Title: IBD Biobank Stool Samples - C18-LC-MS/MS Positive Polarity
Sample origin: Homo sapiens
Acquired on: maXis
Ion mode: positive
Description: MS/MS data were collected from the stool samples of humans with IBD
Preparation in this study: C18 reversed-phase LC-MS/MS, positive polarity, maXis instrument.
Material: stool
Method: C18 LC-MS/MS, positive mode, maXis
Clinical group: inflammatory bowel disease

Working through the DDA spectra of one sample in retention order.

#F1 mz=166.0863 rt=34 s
(120.081 10000)(C8H10N+ phenylalanine immonium)  (103.055 9092)(C8H7+)  (121.084 1136)  (104.058 937)  (118.065 393)(C8H8N+)  (91.054 363)(C7H7+ benzyl/tropylium)  (102.046 334)  (119.072 320)  (93.070 270)(C7H9+ from *Cc1ccccc1)  (107.049 215)(C7H7O+).
Annotation: Putatively Phenylalanine (C9H11NO2, [M+H]+): C(c1ccccc1)C(N)C(=O)O. Belongs to Organic acids and derivatives / Carboxylic acids and derivatives.

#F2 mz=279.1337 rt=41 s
(136.075 10000)(C8H10NO+)  (119.050 2291)  (116.070 1696)(C5H10NO2+)  (137.080 1142)  (91.054 903)(C7H7+)  (149.022 780)(C8H5O3+)  (234.124 706)  (121.027 550)  (147.045 550)  (110.072 518).
Annotation: [M+H]+ of C14H18N2O4: tyrosyl-proline, NC(Cc1ccc(O)cc1)C(=O)N1CCCC1C(=O)O, or an isomer much like it. Estimated probability 0.90.
Candidates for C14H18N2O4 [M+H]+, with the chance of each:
tyrosyl-proline, NC(Cc1ccc(O)cc1)C(=O)N1CCCC1C(=O)O (90%)
something else (10%)

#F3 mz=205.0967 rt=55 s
(146.060 10000)(C9H8NO+)  (118.065 9897)(C8H8N+ from *c1c[nH]c2ccccc12)  (143.072 5376)(C10H9N+•)  (144.080 4675)(C10H10N+)  (142.065 3508)(C10H8N+)  (132.081 3203)(C9H10N+ from *Cc1c[nH]c2ccccc12)  (115.054 2639)(C9H7+)  (130.065 2534)(C9H8N+ indolylmethyl (quinolinium))  (170.059 2341)(C11H8NO+)  (117.058 2260)(C8H7N+•).
Annotation: [M+H]+, C11H12N2O2, c12ccccc1c(CC(N)C(=O)O)c[nH]2, Tryptophan [level 2]. Belongs to Organoheterocyclic compounds > Indoles and derivatives.

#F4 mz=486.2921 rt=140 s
(187.107 10000)(C8H15N2O3+)  (274.138 4285)(C11H20N3O5+)  (185.162 3157)  (213.160 3064)(C11H21N2O2+)  (157.095 2091)  (185.086 1467)  (188.109 1455)  (229.161 1195)  (214.164 1065)  (350.951 1000).
Annotation: Ion C22H40N5O7+, likely [M+H]+ of C22H39N5O7; structure open. Estimated probability 0.94.
Candidates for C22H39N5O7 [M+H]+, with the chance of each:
CC(C)CC(NC(=O)C(N)C(C)C)C(=O)NC(CO)C(=O)N1CCCC1C(=O)NC(C)C(=O)O (16%)
CCC(C)C(NC(=O)C(N)C(C)C)C(=O)NC(CO)C(=O)N1CCCC1C(=O)NC(C)C(=O)O (in silico) (3%)
something else (81%)

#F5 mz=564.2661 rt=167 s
(187.107 10000)(C8H15N2O3+)  (249.124 5063)(C13H17N2O3+)  (277.119 3066)(C14H17N2O4+)  (288.151 2622)(C7H22N5O7+)  (120.081 2410)(C8H10N+)  (417.213 2312)(C21H29N4O5+)  (336.178 2164)  (102.054 2098)(C4H8NO2+)  (171.112 2050)(C8H15N2O2+)  (270.145 1984).
Annotation: Ion C26H38N5O9+, likely [M+H]+ of C26H37N5O9; structure open. Estimated probability 0.92.
Candidates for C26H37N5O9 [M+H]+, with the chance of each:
CC(NC(=O)C1CCCN1C(=O)C(NC(=O)C(Cc1ccccc1)NC(=O)C(N)CCC(=O)O)C(C)O)C(=O)O (in silico) (13%)
something else (87%)

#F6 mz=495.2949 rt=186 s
(495.294 10000)(C28H39N4O4+ precursor)  (466.270 2925)(C27H36N3O4+)  (155.117 1930)(C8H15N2O+)  (100.075 1914)(C5H10NO+)  (478.269 1694)(C28H36N3O4+)  (421.211 1320)(C25H29N2O4+)  (112.109 1139)  (350.173 1139)(C22H24NO3+)  (271.095 1108)  (479.273 1092).
Annotation: Ion C28H39N4O4+, likely [M+H]+ of C28H38N4O4; structure open. Estimated probability 0.91.
Candidates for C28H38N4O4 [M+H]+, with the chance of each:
O=C1CC2NCCCNCCCCN(CCCN1)C(=O)CCc1ccc(O)c(c1)Oc1ccc2cc1 (in silico) (8%)
O=C1CC2NCCCNCCCCN(CCCN1)C(=O)C(Cc1ccc(O)cc1)c1cc2ccc1O (in silico) (3%)
something else (89%)

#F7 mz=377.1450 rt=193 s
(243.088 10000)(C12H11N4O2+)  (377.144 5439)(C17H21N4O6+ precursor)  (198.064 2764)(C8H10N2O4+•)  (172.087 2737)(C10H10N3+)  (244.092 2598)  (120.081 2433)(C8H10N+)  (216.077 2433)  (201.086 1394)(C8H13N2O4+)  (269.087 1356)(C10H13N4O5+)  (215.080 1204)(C12H11N2O2+).
Annotation: [M+H]+ of C17H20N4O6: Riboflavin, Cc1cc2nc3c(=O)[nH]c(=O)nc-3n(CC(O)C(O)C(O)CO)c2cc1C, or an isomer much like it. Class: Pteridines and derivatives. Estimated probability 0.93.
Candidates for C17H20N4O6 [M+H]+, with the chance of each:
Riboflavin, Cc1cc2nc3c(=O)[nH]c(=O)nc-3n(CC(O)C(O)C(O)CO)c2cc1C (48%)
Cc1cc2nc(-c3nnco3)c(=O)n(CC(O)C(O)C(O)CO)c2cc1C (11%)
Cc1cc2nc3[nH]c(=O)n(CC(O)C(O)C(O)CO)c(=O)c3nc2cc1C (8%)
Cc1ccc2c(nc3c(=O)[nH]c(=O)nc-3n2CC(O)C(O)C(O)CO)c1C (6%)
something else (27%)

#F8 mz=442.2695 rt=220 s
(206.117 10000)(C12H16NO2+)  (442.270 3435)(C25H36N3O4+ precursor)  (205.133 2150)(C12H17N2O+)  (276.205 1813)(C16H26N3O+)  (294.217 1801)(C16H28N3O2+)  (107.049 1544)(C7H7O+)  (207.121 1406)  (277.190 1378)(C16H25N2O2+)  (220.133 1138)(C13H18NO2+)  (425.240 1126)(C25H33N2O4+).
Annotation: Ion C25H36N3O4+, likely [M+H]+ of C25H35N3O4; structure open. Class: Phenols. Estimated probability 0.85.
Candidates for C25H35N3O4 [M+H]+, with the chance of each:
NCCCCN(CCCNC(=O)CCc1ccc(O)cc1)C(=O)CCc1ccc(O)cc1 (in silico) (11%)
O=C(CCc1ccc(O)cc1)NCCCCNCCCNC(=O)CCc1ccc(O)cc1 (in silico) (5%)
something else (84%)

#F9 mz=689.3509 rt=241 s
(312.191 10000)(C15H26N3O4+)  (687.376 6211)  (215.138 3003)(C10H19N2O3+)  (313.195 2404)  (249.124 1013)(C13H17N2O3+)  (413.238 825)  (259.107 511)(C14H15N2O3+)  (277.117 439)(C14H17N2O4+)  (378.164 432)(C18H24N3O6+)  (216.141 431).
Annotation: Ion C33H49N6O10+, likely [M+H]+ of C33H48N6O10; structure open. Class: Polypeptides. Estimated probability 0.93.
Candidates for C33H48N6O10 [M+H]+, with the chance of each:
CC(C)C(NC(=O)C1CCCN1C(=O)C1CCCN1C(=O)C(NC(=O)C(Cc1ccccc1)NC(=O)C(N)CCC(=O)O)C(C)O)C(=O)O (in silico) (21%)
something else (79%)

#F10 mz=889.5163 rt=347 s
(302.149 10000)(C16H20N3O3+)  (227.174 3447)(C12H23N2O2+)  (326.243 3088)(C17H32N3O3+)  (303.152 2690)  (425.312 2491)  (588.375 2454)  (465.212 2408)  (312.225 1569)  (327.247 1282)  (475.294 1254).
Annotation: Ion C47H69N8O9+, likely [M+H]+ of C47H68N8O9; structure open. Class: Polypeptides. Estimated probability 0.93.
Candidates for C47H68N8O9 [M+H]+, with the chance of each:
CC(C)CC(N)C(=O)NC(CC(C)C)C(=O)NC(C(=O)NC(C(=O)NC(Cc1ccc(O)cc1)C(=O)N1CCCC1C(=O)NC(Cc1c[nH]c2ccccc12)C(=O)O)C(C)C)C(C)C (57%)
something else (43%)

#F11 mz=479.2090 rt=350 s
(238.122 10000)(C16H16NO+)  (268.132 6396)(C17H18NO2+)  (211.112 2705)(C15H15O+)  (224.084 1122)(C12H15ClNO+)  (239.125 1058)  (269.136 1031)  (210.091 977)(C14H12NO+)  (182.096 956)(C13H12N+)  (449.201 901)  (479.208 549)(C28H32ClN2O3+ precursor).
Annotation: Ion C28H32ClN2O3+, likely [M+H]+ of C28H31ClN2O3; structure open. Class: Benzene and substituted derivatives. Estimated probability 0.98.

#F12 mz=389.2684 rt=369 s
(353.247 10000)(C24H33O2+)  (371.257 7461)(C24H35O3+)  (335.236 5039)(C24H31O+)  (227.143 4307)(C16H19O+)  (199.148 3577)(C15H19+)  (159.117 3262)(C12H15+)  (185.131 2917)(C14H17+)  (229.157 2832)(C16H21O+)  (354.251 2544)  (145.101 2120)(C11H13+).
Annotation: Ion C24H37O4+, likely [M+H]+ of C24H36O4; structure open. Estimated probability 0.91.
Candidates, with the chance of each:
3,12-Diketocholanic acid, CC(CCC(=O)O)C1CCC2C3CCC4CC(=O)CCC4(C)C3CC(=O)C12C as [M+H]+ (25%)
7-Ketodeoxycholic acid, CC(CCC(=O)O)C1CCC2C3C(=O)CC4CC(O)CCC4(C)C3CC(O)C12C as [M+H-H2O]+ (7%)
3,6-Diketocholanic acid, CC(CCC(=O)O)C1CCC2C3CC(=O)C4CC(=O)CCC4(C)C3CCC12C as [M+H]+ (4%)
something else (64%)
